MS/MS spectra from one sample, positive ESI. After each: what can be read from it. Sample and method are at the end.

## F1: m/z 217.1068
55.0550 25 C4H7+
67.0548 3
81.0010 5
83.0497 34 C5H7O+
83.0861 4 C6H11+
85.0652 4 C5H9O+
87.0445 5 C4H7O2+
89.0237 3
89.0603 15 C4H9O2+
101.0600 17 C5H9O2+
111.0443 55 C6H7O2+
113.0602 6 C6H9O2+
127.0754 5 C7H11O2+
129.0547 18 C6H9O3+
129.0698 7
155.0702 91 C8H11O3+
156.0737 5
173.0809 76 C8H13O4+
174.0841 7
199.0964 12 C10H15O4+
217.1069 100 C10H17O5+ precursor
Assignment: Ion formula C10H17O5+; adduct and structure open. Eluted at 2.0 min.

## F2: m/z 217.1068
55.0551 22 C4H7+
59.0498 5 C3H7O+
69.0705 4 C5H9+
83.0497 39 C5H7O+
83.0859 5 C6H11+
85.0651 4 C5H9O+
87.0444 5 C4H7O2+
89.0237 4 C3H5O3+
89.0602 14 C4H9O2+
101.0601 20 C5H9O2+
111.0443 59 C6H7O2+
113.0600 6 C6H9O2+
127.0753 6 C7H11O2+
129.0549 20 C6H9O3+
129.0697 8
130.0498 5
155.0702 93 C8H11O3+
156.0738 6
173.0808 79 C8H13O4+
174.0843 6
199.0963 10 C10H15O4+
217.1069 100 C10H17O5+ precursor
Assignment: Ion formula C10H17O5+; adduct and structure open. Eluted at 2.8 min.

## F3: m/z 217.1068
55.0551 23 C4H7+
83.0497 30 C5H7O+
87.0445 4 C4H7O2+
89.0239 3
89.0603 12 C4H9O2+
101.0601 17 C5H9O2+
111.0444 56 C6H7O2+
113.0599 5 C6H9O2+
127.0753 6 C7H11O2+
128.9511 8
129.0550 17 C6H9O3+
129.0700 6
155.0703 81 C8H11O3+
173.0809 79 C8H13O4+
174.0847 6
176.9720 11
194.9828 5
199.0972 11 C10H15O4+
217.1071 100 C10H17O5+ precursor
Assignment: Ion formula C10H17O5+; adduct and structure open. Eluted at 0.0 min.

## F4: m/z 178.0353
55.0551 34 C4H7+
55.9352 3
69.0706 3
71.9909 31 C2H2NS+
95.0859 6
97.1017 7
114.0375 100 C5H8NS+ (*CCCCN=C=S)
114.1280 23
115.0409 3
118.0686 3
119.0528 14 C5H11OS+ (*CCCC[S+](C)[O-])
121.1010 4
128.9505 4
160.1153 4
161.0993 6
178.0355 4 C6H12NOS2+ precursor
Assignment: sulforaphane, C[S+]([O-])CCCCN=C=S; C6H11NOS2, [M+H]+. No standard was run. Eluted at 1.4 min.
Chance of each structure for C6H11NOS2 [M+H]+: sulforaphane, C[S+]([O-])CCCCN=C=S: 0.94; not listed: 0.06

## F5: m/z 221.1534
55.0551 25 C4H7+
57.0707 49 C4H9+
69.0706 20 C5H9+
81.0705 25 C6H9+
83.0861 18 C6H11+
91.0546 15 C7H7+
107.0859 27 C8H11+
109.1014 29 C8H13+
111.0807 76 C7H11O+
114.9712 22
121.0651 42 C8H9O+
133.1016 18 C10H13+
137.0962 20 C9H13O+
153.0911 38 C9H13O2+
155.0022 27
165.0907 36 C10H13O2+
175.1485 39 C13H19+
193.1587 62 C13H21O+
197.0499 23
197.9909 15
205.1593 16
221.1536 100 C14H21O2+ precursor
Assignment: Ion formula C14H21O2+; adduct and structure open. Eluted at 2.4 min.

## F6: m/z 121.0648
53.0393 14 C4H5+
55.0549 4 C4H7+
60.9872 4
61.9286 3
62.9298 19
65.0393 20 C5H5+
78.9974 16
79.0548 74 C6H7+
84.9602 8
91.0547 27 C7H7+
92.0579 14
93.0341 4 C6H5O+
93.0703 77 C7H9+
94.0656 18
95.0495 27 C6H7O+
97.0080 67
103.0546 18 C8H7+
104.0710 8
105.0338 70 C7H5O+
105.0698 16
111.0444 5
121.0650 100 C8H9O+ precursor
Assignment: Ion formula C8H9O+; adduct and structure open. Eluted at 2.7 min.

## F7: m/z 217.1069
55.0551 23 C4H7+
59.0497 4 C3H7O+
81.0010 6
83.0498 33 C5H7O+
83.0861 5 C6H11+
87.0444 7 C4H7O2+
89.0602 16 C4H9O2+
101.0602 18 C5H9O2+
111.0444 60 C6H7O2+
113.0599 6 C6H9O2+
127.0752 5 C7H11O2+
129.0547 20 C6H9O3+
129.0700 7
155.0703 79 C8H11O3+
156.0737 5
173.0810 85 C8H13O4+
174.0845 6
199.0966 12 C10H15O4+
217.1070 100 C10H17O5+ precursor
Assignment: Ion formula C10H17O5+; adduct and structure open. Eluted at 2.4 min.

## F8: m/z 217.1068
55.0550 22 C4H7+
55.9351 3
81.0009 5
83.0497 34 C5H7O+
83.0859 4 C6H11+
87.0443 5 C4H7O2+
89.0602 16 C4H9O2+
99.0447 3
101.0601 18 C5H9O2+
111.0443 53 C6H7O2+
113.0600 4 C6H9O2+
127.0754 6 C7H11O2+
129.0548 18 C6H9O3+
129.0698 7
147.0799 3
155.0702 83 C8H11O3+
156.0732 4
173.0808 85 C8H13O4+
174.0845 6
199.0966 12 C10H15O4+
217.1068 100 C10H17O5+ precursor
Assignment: Ion formula C10H17O5+; adduct and structure open. Eluted at 2.6 min.

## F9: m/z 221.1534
55.0550 28 C4H7+
57.0707 43 C4H9+
69.0707 26 C5H9+
81.0705 15 C6H9+
83.0861 18 C6H11+
105.0703 19 C8H9+
107.0859 22 C8H11+
109.0652 15 C7H9O+
109.1014 30 C8H13+
111.0807 50 C7H11O+
119.0859 16 C9H11+
121.0649 32 C8H9O+
133.1012 18 C10H13+
137.0958 28 C9H13O+
153.0910 23 C9H13O2+
165.0908 24 C10H13O2+
175.0868 18
175.1480 39 C13H19+
193.1584 43 C13H21O+
197.9922 20
203.1433 17 C14H19O+
221.1536 100 C14H21O2+ precursor
Assignment: Ion formula C14H21O2+; adduct and structure open. Eluted at 2.5 min.

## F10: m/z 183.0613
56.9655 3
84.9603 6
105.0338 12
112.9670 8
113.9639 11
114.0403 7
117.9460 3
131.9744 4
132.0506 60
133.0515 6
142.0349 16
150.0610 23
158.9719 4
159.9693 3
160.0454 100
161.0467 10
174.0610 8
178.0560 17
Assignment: Unassigned. Eluted at 0.7 min.

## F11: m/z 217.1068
55.0551 23 C4H7+
81.0010 3
83.0497 31 C5H7O+
83.0859 3
87.0445 3
89.0237 3
89.0602 13 C4H9O2+
101.0602 15 C5H9O2+
111.0443 56 C6H7O2+
113.0600 4 C6H9O2+
127.0754 5 C7H11O2+
128.9507 4
129.0549 17 C6H9O3+
129.0699 5
155.0702 86 C8H11O3+
156.0739 5
173.0809 75 C8H13O4+
174.0846 5
176.9720 8
194.9824 6
199.0966 13 C10H15O4+
217.1069 100 C10H17O5+ precursor
Assignment: Ion formula C10H17O5+; adduct and structure open. Eluted at 0.2 min.

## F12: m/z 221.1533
55.0551 28 C4H7+
57.0707 36 C4H9+
69.0705 16 C5H9+
81.0706 16 C6H9+
83.0862 20 C6H11+
107.0858 23 C8H11+
109.1015 22 C8H13+
111.0807 56 C7H11O+
119.0859 21 C9H11+
121.0651 32 C8H9O+
133.1010 20 C10H13+
137.0959 21 C9H13O+
153.0909 23 C9H13O2+
155.0019 20
158.0604 23
162.0585 22
165.0909 20 C10H13O2+
175.0864 48
175.1481 37 C13H19+
193.1590 49 C13H21O+
205.1590 20
221.1534 100 C14H21O2+ precursor
Assignment: Ion formula C14H21O2+; adduct and structure open. Eluted at 2.2 min.

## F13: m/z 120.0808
65.0393 1
78.9976 2
79.0548 2 C6H7+
91.0547 9 C7H7+
93.0704 11 C7H9+
95.0496 2
97.0080 7
103.0546 31 C8H7+
104.0578 2
120.0810 100 C8H10N+ precursor
Assignment: Ion formula C8H10N+; adduct and structure open. Eluted at 2.1 min.

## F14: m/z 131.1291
60.0564 35
72.0815 100 C4H10N+ (*CCCCN)
97.0765 5
114.1029 27 C5H12N3+
131.1292 16 C5H15N4+ precursor
Assignment: [M+H]+ of Agmatine (C5H14N4); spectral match. N=C(N)NCCCCN. Eluted at 0.6 min.

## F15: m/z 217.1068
55.0551 20 C4H7+
72.9377 3
81.0010 3
83.0497 30 C5H7O+
83.0859 3
85.0652 3 C5H9O+
87.0444 3 C4H7O2+
89.0238 3
89.0602 14 C4H9O2+
101.0601 17 C5H9O2+
111.0444 46 C6H7O2+
113.0602 5 C6H9O2+
127.0753 6 C7H11O2+
129.0548 16 C6H9O3+
129.0696 8
147.9691 5
155.0702 75 C8H11O3+
156.0739 3
173.0809 72 C8H13O4+
174.0851 5
199.0964 11 C10H15O4+
217.1069 100 C10H17O5+ precursor
Assignment: Ion formula C10H17O5+; adduct and structure open. Eluted at 1.8 min.

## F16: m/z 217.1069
55.0551 25 C4H7+
81.0013 3
83.0497 34 C5H7O+
83.0860 4 C6H11+
85.0654 4 C5H9O+
87.0446 5 C4H7O2+
89.0239 4 C3H5O3+
89.0602 14 C4H9O2+
101.0601 18 C5H9O2+
111.0444 54 C6H7O2+
113.0599 6 C6H9O2+
127.0755 5 C7H11O2+
129.0549 16 C6H9O3+
129.0700 7
155.0702 86 C8H11O3+
156.0733 5
173.0809 82 C8H13O4+
174.0846 5
199.0966 11 C10H15O4+
217.1070 100 C10H17O5+ precursor
Assignment: Ion formula C10H17O5+; adduct and structure open. Eluted at 2.2 min.

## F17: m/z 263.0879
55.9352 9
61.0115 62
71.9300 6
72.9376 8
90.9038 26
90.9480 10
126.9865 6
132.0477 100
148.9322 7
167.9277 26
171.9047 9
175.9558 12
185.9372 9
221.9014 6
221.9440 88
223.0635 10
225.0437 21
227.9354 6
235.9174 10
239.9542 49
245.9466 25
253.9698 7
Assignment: Unknown. Eluted at 1.5 min.

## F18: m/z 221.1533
55.0551 23 C4H7+
57.0706 43 C4H9+
69.0705 19 C5H9+
81.0706 16 C6H9+
83.0860 19 C6H11+
95.0860 16 C7H11+
107.0860 26 C8H11+
109.1016 24 C8H13+
111.0808 58 C7H11O+
119.0858 14 C9H11+
121.0648 36 C8H9O+
133.1014 14 C10H13+
137.0960 22 C9H13O+
153.0908 26 C9H13O2+
155.0024 13
157.9742 12
165.0911 33 C10H13O2+
175.1483 46 C13H19+
193.1589 53 C13H21O+
203.1436 16 C14H19O+
205.1591 25
221.1535 100 C14H21O2+ precursor
Assignment: Ion formula C14H21O2+; adduct and structure open. Eluted at 0.3 min.

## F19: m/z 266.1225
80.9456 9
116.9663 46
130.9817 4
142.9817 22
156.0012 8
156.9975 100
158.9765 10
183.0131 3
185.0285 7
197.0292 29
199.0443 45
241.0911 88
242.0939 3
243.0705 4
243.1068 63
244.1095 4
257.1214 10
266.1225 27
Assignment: Unknown. Eluted at 2.2 min.

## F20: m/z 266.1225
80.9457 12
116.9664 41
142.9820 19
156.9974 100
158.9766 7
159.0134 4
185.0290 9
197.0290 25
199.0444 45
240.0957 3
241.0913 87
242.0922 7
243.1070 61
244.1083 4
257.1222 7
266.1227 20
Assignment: No confident match or formula. Eluted at 2.1 min.

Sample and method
Study design: Arabidopsis Col-0 plants were locally inoculated with avirulent or virulent Pseudomonas syringae, or MgCl2 as control, to induce systemic acquired resistance. Metabolomics of local infected leaves and uninfected distal leaves was compared.
Run details: run type: pooled QC
Dataset: MetaboLights MTBLS1550 - GNPS Metabolomics analysis identifies metabolites associated with systemic acquired resistance in Arabidopsis
Keywords: GNPS Metabolomics MetaboLights
MassIVE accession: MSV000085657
